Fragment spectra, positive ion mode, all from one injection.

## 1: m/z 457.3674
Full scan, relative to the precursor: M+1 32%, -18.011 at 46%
81.070 = 100 = C6H9+ | 67.055 = 70 = C5H7+ | 105.070 = 63 = C8H9+ | 55.055 = 63 = C4H7+ | 109.102 = 63 = C8H13+ | 95.086 = 61 = C7H11+ | 107.086 = 55 = C8H11+ | 79.055 = 53 = C6H7+ | 91.055 = 52 = C7H7+ | 93.070 = 52 = C7H9+ | 119.086 = 42 = C9H11+ | 69.071 = 39 = C5H9+ | 145.100 = 32 | 121.102 = 30 = C9H13+ | 131.086 = 26 = C10H11+ | 95.050 = 14 = C6H7O+ | 147.117 = 14 = C11H15+ | 123.117 = 14 = C9H15+ | 59.050 = 12 = C3H7O+ | 161.132 = 11 = C12H17+ | 133.102 = 11 = C10H13+ | 117.070 = 10 = C9H9+ | 109.065 = 10 = C7H9O+ | 159.117 = 9 = C12H15+ | 65.039 = 9 = C5H5+ | 83.086 = 8 = C6H11+ | 103.055 = 8 = C8H7+ | 57.071 = 7 = C4H9+
Identity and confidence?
Likely formula C30H48O3 ([M+H]+, ion C30H49O3+). Class: Prenol lipids. Eluted at 629 s. CE 60.

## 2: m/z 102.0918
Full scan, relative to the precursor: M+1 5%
102.092 = 100 = C5H12NO+ (precursor) | 58.066 = 39 = C3H8N+ (loss of C2H4O) | 74.097 = 6 = C4H12N+ (loss of CO) | 61.040 = 3 | 56.050 = 2 = C3H6N+ (loss of C2H6O)
What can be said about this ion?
Composition C5H12NO+; not identified further. Eluted at 633 s. CE 60.

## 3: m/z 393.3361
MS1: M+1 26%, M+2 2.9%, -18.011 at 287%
123.044 = 100 = C7H7O2+ | 55.055 = 10 = C4H7+ | 57.071 = 9 = C4H9+ | 95.050 = 9 = C6H7O+ | 67.055 = 9 = C5H7+ | 69.071 = 6 = C5H9+
Annotation?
Likely formula C25H44O3 ([M+H]+, ion C25H45O3+). Eluted at 641 s. CE 60.
Candidates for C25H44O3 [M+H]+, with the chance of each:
  5-(2-hydroxynonadecyl)benzene-1,3-diol, CCCCCCCCCCCCCCCCCC(O)Cc1cc(O)cc(O)c1 (in silico) (0.10)
  none of these (0.90)

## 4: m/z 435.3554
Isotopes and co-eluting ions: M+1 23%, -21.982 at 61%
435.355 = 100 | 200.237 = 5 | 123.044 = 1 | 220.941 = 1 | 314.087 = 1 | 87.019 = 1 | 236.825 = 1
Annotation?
Unassigned. Eluted at 642 s. CE 60.

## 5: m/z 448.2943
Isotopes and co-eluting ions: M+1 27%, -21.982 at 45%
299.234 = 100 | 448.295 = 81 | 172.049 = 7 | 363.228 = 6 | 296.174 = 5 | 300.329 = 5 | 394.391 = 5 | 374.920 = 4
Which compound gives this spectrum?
Unknown. Eluted at 644 s. CE 60.

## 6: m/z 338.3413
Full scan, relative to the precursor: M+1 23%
55.055 = 100 = C4H7+ | 69.071 = 92 = C5H9+ | 57.071 = 67 = C4H9+ | 83.086 = 56 = C6H11+ | 97.102 = 39 = C7H13+ | 81.070 = 36 = C6H9+ | 67.055 = 32 = C5H7+ | 71.086 = 27 = C5H11+ | 79.055 = 26 = C6H7+ | 93.070 = 21 = C7H9+ | 95.086 = 19 = C7H11+ | 135.117 = 16 = C10H15+ | 97.065 = 16 = C6H9O+ | 121.101 = 15 = C9H13+ | 109.101 = 13 = C8H13+ | 107.086 = 9 = C8H11+ | 321.315 = 9 | 72.082 = 8 = C4H10N+ | 111.081 = 8 = C7H11O+ | 111.117 = 8 = C8H15+ | 100.076 = 7 = C5H10NO+ | 91.055 = 7 = C7H7+ | 114.092 = 7 = C6H12NO+ | 163.148 = 6 = C12H19+ | 303.303 = 6 | 338.342 = 6 = C22H44NO+ (precursor) | 55.019 = 6 = C3H3O+ | 85.102 = 6 = C6H13+
Best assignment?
Composition C22H44NO+; not identified further. Eluted at 644 s. CE 60.

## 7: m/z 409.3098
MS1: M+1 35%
151.075 = 100 = C9H11O2+ | 67.055 = 51 = C5H7+ | 81.071 = 49 = C6H9+ | 95.086 = 42 = C7H11+ | 93.070 = 38 = C7H9+ | 105.070 = 36 = C8H9+ | 55.055 = 29 = C4H7+ | 79.055 = 29 = C6H7+ | 91.055 = 29 = C7H7+ | 119.086 = 28 = C9H11+ | 123.081 = 25 = C8H11O+ | 189.090 = 25 | 107.086 = 23 = C8H11+ | 109.102 = 19 = C8H13+ | 69.071 = 19 = C5H9+ | 191.107 = 18 = C12H15O2+ | 203.106 = 15 | 409.308 = 13 = C28H41O2+ (precursor) | 165.091 = 11 = C10H13O2+ | 133.101 = 11 = C10H13+ | 147.117 = 10 = C11H15+ | 121.101 = 6 = C9H13+ | 203.179 = 6 = C15H23+ | 131.085 = 5 = C10H11+ | 149.133 = 5 = C11H17+ | 95.050 = 5 = C6H7O+ | 108.057 = 4 | 135.117 = 4 = C10H15+
Identity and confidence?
Composition C28H41O2+; not identified further. Eluted at 648 s. CE 60.

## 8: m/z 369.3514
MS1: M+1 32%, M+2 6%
81.071 = 100 = C6H9+ | 67.055 = 83 = C5H7+ | 95.086 = 69 = C7H11+ | 105.070 = 69 = C8H9+ | 91.055 = 59 = C7H7+ | 79.055 = 56 = C6H7+ | 93.070 = 54 = C7H9+ | 55.055 = 50 = C4H7+ | 109.101 = 44 = C8H13+ | 147.117 = 42 = C11H15+ | 119.086 = 40 = C9H11+ | 69.071 = 40 = C5H9+ | 161.132 = 33 = C12H17+ | 369.350 = 30 = C27H45+ (precursor) | 83.086 = 28 = C6H11+ | 107.086 = 28 = C8H11+ | 133.101 = 26 = C10H13+ | 135.117 = 25 = C10H15+ | 121.101 = 16 = C9H13+ | 57.071 = 16 = C4H9+ | 149.132 = 14 = C11H17+ | 175.148 = 12 = C13H19+ | 95.050 = 12 | 123.117 = 12 = C9H15+ | 71.086 = 10 = C5H11+ | 215.180 = 9 = C16H23+ | 53.039 = 9 = C4H5+ | 145.101 = 9 = C11H13+
Annotation?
Composition C27H45+; not identified further. Class: Steroids and steroid derivatives. Eluted at 656 s. CE 60.

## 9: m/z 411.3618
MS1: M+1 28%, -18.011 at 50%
95.086 = 100 = C7H11+ | 81.071 = 81 = C6H9+ | 105.070 = 73 = C8H9+ | 107.086 = 63 = C8H11+ | 67.055 = 63 = C5H7+ | 93.070 = 61 = C7H9+ | 119.086 = 61 = C9H11+ | 109.102 = 51 = C8H13+ | 91.055 = 48 = C7H7+ | 55.055 = 45 = C4H7+ | 79.055 = 41 = C6H7+ | 133.101 = 40 = C10H13+ | 121.101 = 40 = C9H13+ | 69.071 = 36 = C5H9+ | 147.117 = 26 = C11H15+ | 135.117 = 23 = C10H15+ | 161.132 = 22 = C12H17+ | 175.148 = 21 = C13H19+ | 123.117 = 18 = C9H15+ | 97.065 = 18 = C6H9O+ | 145.101 = 17 = C11H13+ | 131.086 = 15 = C10H11+ | 163.148 = 15 = C12H19+ | 159.117 = 13 = C12H15+ | 149.133 = 13 = C11H17+ | 203.179 = 12 | 117.070 = 12 = C9H9+ | 187.148 = 12 = C14H19+
Best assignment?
Composition C29H47O+; not identified further. Eluted at 661 s. CE 60.

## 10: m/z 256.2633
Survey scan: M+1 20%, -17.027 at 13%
256.263 = 100 = C16H34NO+ (precursor) | 57.071 = 17 = C4H9+ | 72.045 = 14 = C3H6NO+ | 116.107 = 5 = C6H14NO+ | 102.092 = 4 = C5H12NO+ | 71.086 = 4 = C5H11+ | 100.076 = 3 = C5H10NO+ | 130.122 = 3 = C7H16NO+ | 69.071 = 2 = C5H9+ | 55.055 = 1 = C4H7+ | 95.086 = 1 = C7H11+ | 81.070 = 1 = C6H9+ | 67.055 = 1 = C5H7+ | 114.091 = 1 = C6H12NO+ | 85.102 = 1 = C6H13+ | 87.069 = 1 | 60.045 = 1 = C2H6NO+
Annotation?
Likely formula C16H33NO ([M+H]+, ion C16H34NO+). Eluted at 663 s. CE 60.
Candidates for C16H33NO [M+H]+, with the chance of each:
  N,N-dimethyltetradecanamide, CCCCCCCCCCCCCC(=O)N(C)C (0.30)
  none of these (0.70)

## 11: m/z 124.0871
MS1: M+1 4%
124.087 = 100 = C6H10N3+ (precursor) | 83.061 = 17 = C4H7N2+ (loss of C2H3N) | 107.061 = 5 = C6H7N2+ (loss of NH3) | 84.045 = 5 | 96.045 = 4 | 80.050 = 3 = C5H6N+ (loss of CH4N2) | 66.035 = 1 = C4H4N+ (loss of C2H6N2) | 56.050 = 1 = C3H6N+ (loss of C3H4N2) | 55.055 = 1 = C4H7+ (loss of C2H3N3) | 82.073 = 1 | 58.981 = 1
What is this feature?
Composition C6H10N3+; not identified further. Eluted at 668 s. CE 60.

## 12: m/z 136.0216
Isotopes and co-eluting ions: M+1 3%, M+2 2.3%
136.022 = 100 = C7H6NS+ (precursor) | 109.011 = 23 = C6H5S+ (loss of HCN) | 65.039 = 4 = C5H5+ (loss of C2HNS) | 95.050 = 4 | 91.055 = 2 | 53.039 = 1
Best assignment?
Composition C7H6NS+; not identified further. Eluted at 672 s. CE 60.

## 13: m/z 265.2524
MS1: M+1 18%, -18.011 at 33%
55.055 = 100 = C4H7+ | 69.071 = 70 = C5H9+ | 67.055 = 56 = C5H7+ | 81.071 = 50 = C6H9+ | 95.086 = 40 = C7H11+ | 79.055 = 38 = C6H7+ | 93.070 = 34 = C7H9+ | 83.086 = 31 = C6H11+ | 57.071 = 27 = C4H9+ | 121.101 = 25 = C9H13+ | 265.253 = 21 = C18H33O+ (precursor) | 97.102 = 20 = C7H13+ | 135.117 = 17 = C10H15+ | 109.102 = 17 = C8H13+ | 107.086 = 16 = C8H11+ | 247.242 = 16 = C18H31+ (loss of H2O) | 97.065 = 14 = C6H9O+ | 91.055 = 9 = C7H7+ | 149.133 = 9 = C11H17+ | 111.117 = 8 = C8H15+ | 95.049 = 7 = C6H7O+ | 53.039 = 7 = C4H5+ | 111.080 = 6 = C7H11O+ | 71.086 = 6 = C5H11+ | 123.117 = 6 = C9H15+ | 163.148 = 5 | 57.034 = 5 = C3H5O+
What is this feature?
Likely formula C18H34O2 ([M+H-H2O]+, ion C18H33O+). Eluted at 676 s. CE 60.

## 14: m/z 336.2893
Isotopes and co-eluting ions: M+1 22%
72.045 = 100 = C3H6NO+ | 238.216 = 31 | 291.232 = 21 = C19H31O2+ (loss of C2H7N) | 55.055 = 21 = C4H7+ | 81.070 = 20 = C6H9+ | 67.055 = 19 = C5H7+ | 95.086 = 17 = C7H11+ | 109.065 = 17 = C7H9O+ | 93.070 = 16 = C7H9+ | 79.055 = 15 = C6H7+ | 71.086 = 15 = C5H11+ | 336.288 = 13 = C21H38NO2+ (precursor) | 69.071 = 12 = C5H9+ | 91.055 = 11 = C7H7+ | 165.128 = 10 = C11H17O+ | 95.050 = 9 = C6H7O+ | 105.070 = 8 = C8H9+ | 107.086 = 7 = C8H11+ | 99.081 = 6 = C6H11O+ | 109.101 = 6 = C8H13+ | 100.076 = 6 = C5H10NO+
What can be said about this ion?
Composition C21H38NO2+; not identified further. Eluted at 676 s. CE 60.

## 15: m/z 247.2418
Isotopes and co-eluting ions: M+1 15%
93.070 = 100 = C7H9+ | 79.055 = 94 = C6H7+ | 67.055 = 73 = C5H7+ | 81.071 = 60 = C6H9+ | 107.086 = 52 = C8H11+ | 95.086 = 47 = C7H11+ | 121.101 = 46 = C9H13+ | 55.055 = 43 = C4H7+ | 135.117 = 39 = C10H15+ | 247.242 = 35 = C18H31+ (precursor) | 91.055 = 34 = C7H7+ | 69.071 = 25 = C5H9+ | 124.087 = 23 | 95.050 = 22 | 149.133 = 22 = C11H17+ (loss of C7H14) | 109.102 = 14 = C8H13+ | 57.071 = 12 = C4H9+ | 163.148 = 11 = C12H19+ (loss of C6H12) | 53.039 = 9 = C4H5+ | 177.164 = 8 = C13H21+ (loss of C5H10) | 83.086 = 8 = C6H11+ | 123.117 = 8 = C9H15+ | 105.070 = 7 = C8H9+ | 105.045 = 4
Annotation?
Composition C18H31+; not identified further. Co-elutes with scan 13, which gives this ion as a fragment: possibly formed in the source. Eluted at 676 s. CE 60.

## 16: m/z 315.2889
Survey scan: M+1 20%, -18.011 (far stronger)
55.055 = 100 = C4H7+ | 69.071 = 76 = C5H9+ | 57.071 = 43 = C4H9+ | 67.055 = 39 = C5H7+ | 81.071 = 33 = C6H9+ | 93.070 = 27 = C7H9+ | 83.086 = 27 = C6H11+ | 79.055 = 27 = C6H7+ | 95.086 = 24 = C7H11+ | 107.086 = 17 = C8H11+ | 97.101 = 17 = C7H13+ | 121.101 = 17 = C9H13+ | 97.065 = 16 = C6H9O+ | 135.117 = 16 = C10H15+ | 71.086 = 16 = C5H11+ | 247.242 = 12 | 109.102 = 7 = C8H13+ | 149.132 = 7 = C11H17+ | 95.050 = 6 = C6H7O+ | 91.055 = 5 = C7H7+ | 125.097 = 5 = C8H13O+ | 53.040 = 5 = C4H5+ | 111.117 = 5 = C8H15+
Identity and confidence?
Likely formula C19H38O3 ([M+H]+, ion C19H39O3+). Eluted at 678 s. CE 60.
Candidates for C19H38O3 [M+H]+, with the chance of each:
  methyl (9R)-9-hydroxyoctadecanoate, CCCCCCCCCC(O)CCCCCCCC(=O)OC (0.05)
  methyl 11-hydroxyoctadecanoate, CCCCCCCC(O)CCCCCCCCCC(=O)OC (0.04)
  methyl 10-hydroxyoctadecanoate, CCCCCCCCC(O)CCCCCCCCC(=O)OC (0.04)
  methyl 8-hydroxyoctadecanoate, CCCCCCCCCCC(O)CCCCCCC(=O)OC (0.04)
  none of these (0.83)

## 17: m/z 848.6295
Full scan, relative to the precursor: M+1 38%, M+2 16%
89.060 = 100 = C4H9O2+ | 71.086 = 35 = C5H11+ | 133.086 = 26 = C6H13O3+ | 85.102 = 17 = C6H13+ | 87.045 = 12 = C4H7O2+ | 73.065 = 7 = C4H9O+ | 69.071 = 6 = C5H9+ | 73.029 = 4 = C3H5O2+ | 117.092 = 4 = C6H13O2+ | 447.343 = 4 | 83.086 = 4 = C6H11+ | 97.102 = 4 = C7H13+
Best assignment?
Likely formula C42H86O15 ([M+NH4]+, ion C42H90NO15+). Eluted at 678 s. CE 60.
Candidates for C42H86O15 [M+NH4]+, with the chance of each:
  CCCCCCCCCCCCCCOCCOCCOCCOCCOCCOCCOCCOCCOCCOCCOCCOCCOCCOCCO (0.30)
  none of these (0.70)

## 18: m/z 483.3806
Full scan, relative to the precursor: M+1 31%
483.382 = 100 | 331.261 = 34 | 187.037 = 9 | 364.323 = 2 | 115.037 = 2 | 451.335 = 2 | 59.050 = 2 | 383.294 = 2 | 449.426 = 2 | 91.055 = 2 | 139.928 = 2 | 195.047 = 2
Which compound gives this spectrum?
No confident match or formula. Eluted at 680 s. CE 60.

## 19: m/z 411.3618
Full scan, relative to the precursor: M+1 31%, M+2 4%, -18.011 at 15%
95.086 = 100 = C7H11+ | 67.055 = 77 = C5H7+ | 81.071 = 73 = C6H9+ | 105.070 = 71 = C8H9+ | 109.102 = 65 = C8H13+ | 119.086 = 62 = C9H11+ | 107.086 = 59 = C8H11+ | 93.070 = 57 = C7H9+ | 55.055 = 46 = C4H7+ | 91.055 = 46 = C7H7+ | 79.055 = 46 = C6H7+ | 133.101 = 43 = C10H13+ | 121.101 = 37 = C9H13+ | 69.071 = 35 = C5H9+ | 135.117 = 22 = C10H15+ | 175.148 = 19 = C13H19+ | 145.101 = 18 = C11H13+ | 147.117 = 18 = C11H15+ | 149.133 = 17 = C11H17+ | 203.179 = 16 | 131.085 = 15 = C10H11+ | 123.117 = 15 = C9H15+ | 161.133 = 15 = C12H17+ | 189.164 = 14 = C14H21+ | 177.164 = 13 = C13H21+ | 159.117 = 13 = C12H15+ | 95.050 = 12 = C6H7O+ | 117.070 = 12 = C9H9+
What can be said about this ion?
Composition C29H47O+; not identified further. Eluted at 697 s. CE 60.

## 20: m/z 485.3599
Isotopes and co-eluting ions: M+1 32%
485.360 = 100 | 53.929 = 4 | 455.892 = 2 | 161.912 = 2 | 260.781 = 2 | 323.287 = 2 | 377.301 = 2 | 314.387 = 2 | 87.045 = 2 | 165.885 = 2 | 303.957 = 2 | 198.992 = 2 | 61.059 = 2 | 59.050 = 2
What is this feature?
Not annotated. Eluted at 702 s. CE 60.

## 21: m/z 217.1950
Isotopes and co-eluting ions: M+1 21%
105.070 = 100 = C8H9+ | 217.195 = 78 = C16H25+ (precursor) | 119.086 = 72 = C9H11+ (loss of C7H14) | 67.055 = 69 = C5H7+ | 81.071 = 67 = C6H9+ | 95.086 = 63 = C7H11+ | 91.055 = 62 = C7H7+ | 107.086 = 49 = C8H11+ | 109.101 = 46 = C8H13+ | 161.133 = 44 = C12H17+ (loss of C4H8) | 133.101 = 42 = C10H13+ (loss of C6H12) | 55.055 = 41 = C4H7+ | 93.070 = 37 = C7H9+ | 147.117 = 36 = C11H15+ (loss of C5H10) | 79.055 = 35 = C6H7+ | 69.071 = 31 = C5H9+ | 121.101 = 30 = C9H13+ (loss of C7H12) | 123.117 = 25 = C9H15+ (loss of C7H10) | 175.148 = 16 = C13H19+ (loss of C3H6) | 135.117 = 8 = C10H15+ (loss of C6H10) | 131.086 = 6 = C10H11+ (loss of C6H14) | 117.070 = 5 = C9H9+ | 103.054 = 5 = C8H7+
Which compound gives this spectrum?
Composition C16H25+; not identified further. Eluted at 704 s. CE 60.

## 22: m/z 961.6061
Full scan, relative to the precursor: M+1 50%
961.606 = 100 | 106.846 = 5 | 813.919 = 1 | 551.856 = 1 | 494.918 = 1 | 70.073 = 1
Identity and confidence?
Not annotated. Eluted at 704 s. CE 60.

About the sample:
Source: Rattus norvegicus
Mass spectrometer: Thermo Q Exactive Orbitrap
Health: CCl4-induced liver fibrosis
Time: 2 weeks
Dose: 100 mg/kg body weight
Material: feces
Sample metadata: sample source: Sily; concentration: 100 mg/kg (body weight)
Dataset: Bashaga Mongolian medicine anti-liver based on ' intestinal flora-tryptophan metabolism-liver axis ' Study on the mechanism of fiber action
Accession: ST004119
